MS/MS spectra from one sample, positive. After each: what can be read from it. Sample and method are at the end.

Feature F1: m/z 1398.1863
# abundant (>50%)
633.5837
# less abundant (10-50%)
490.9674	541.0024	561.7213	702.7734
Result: Not annotated. RT 17.2 min. Energy setting: 30.

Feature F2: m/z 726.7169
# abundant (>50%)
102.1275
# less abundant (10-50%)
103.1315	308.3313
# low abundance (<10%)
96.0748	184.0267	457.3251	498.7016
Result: Unassigned. RT 17.2 min. Energy setting: 30.

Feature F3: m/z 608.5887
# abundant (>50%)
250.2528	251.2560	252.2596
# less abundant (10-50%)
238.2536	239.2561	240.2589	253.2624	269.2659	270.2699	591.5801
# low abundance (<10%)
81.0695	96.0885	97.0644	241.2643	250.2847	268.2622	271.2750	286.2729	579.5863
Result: Not annotated. RT 17.2 min. Energy setting: 30.

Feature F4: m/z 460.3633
# abundant (>50%)
119.0855 [C9H11+]	159.0654 [C7H11O4+]
# less abundant (10-50%)
88.1122	135.0812	374.8310	383.3130
Result: Ion formula C25H50NO6+; adduct and structure open. Likely class: Glycerolipids. RT 17.2 min. Energy setting: 30.

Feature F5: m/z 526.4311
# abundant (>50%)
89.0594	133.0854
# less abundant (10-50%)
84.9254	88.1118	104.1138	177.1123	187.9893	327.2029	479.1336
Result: C27H60NO8+; most likely C27H56O8 as [M+NH4]+. No structure assigned. Likely class: Organooxygen compounds. RT 17.2 min. Energy setting: 30.
Possible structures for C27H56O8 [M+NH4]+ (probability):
  CCCCCCCCCCCCCOCCOCCOCCOCCOCCOCCOCCO 0.19
  CCCCCCCCCCCC(C)OCCOCCOCCOCCOCCOCCOCCO (in silico) 0.10
  not listed 0.71

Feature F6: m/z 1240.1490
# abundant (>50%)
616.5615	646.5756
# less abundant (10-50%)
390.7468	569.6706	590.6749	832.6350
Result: Unknown. RT 17.2 min. Energy setting: 30.

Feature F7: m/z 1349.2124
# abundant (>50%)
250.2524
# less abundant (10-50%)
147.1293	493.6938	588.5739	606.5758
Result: No annotation. RT 17.2 min. Energy setting: 30.

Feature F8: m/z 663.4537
# abundant (>50%)
495.2652 [C30H40O4P+]	551.3283 [C34H48O4P+]
# less abundant (10-50%)
439.2035 [C26H32O4P+]	607.3918 [C38H56O4P+ loss of C4H8]	663.4580 [precursor]
# low abundance (<10%)
133.8688	181.9459	192.8337	383.1399 [C22H24O4P+]	416.3337	496.2687	608.3962	632.6811
Result: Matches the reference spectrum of Tris(2,4-di-tert-butylphenyl)phosphate. Formula C42H63O4P, ion [M+H]+, structure CC(C)(C)c1ccc(OP(=O)(Oc2ccc(C(C)(C)C)cc2C(C)(C)C)Oc2ccc(C(C)(C)C)cc2C(C)(C)C)c(C(C)(C)C)c1. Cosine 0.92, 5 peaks. RT 17.2 min. Energy setting: 30.

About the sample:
Species: Caenorhabditis elegans
MS platform: Thermo Orbitrap ID-X Tribrid
Genotype: wild type
Material: whole worms (day 1 adults)
Medium: NGM plates with OP50, 51 mM NaCl
Method: positive mode lipidomics, C18
Time: day 1 adult
Sample: sample source: C.Elegans tissue
Study: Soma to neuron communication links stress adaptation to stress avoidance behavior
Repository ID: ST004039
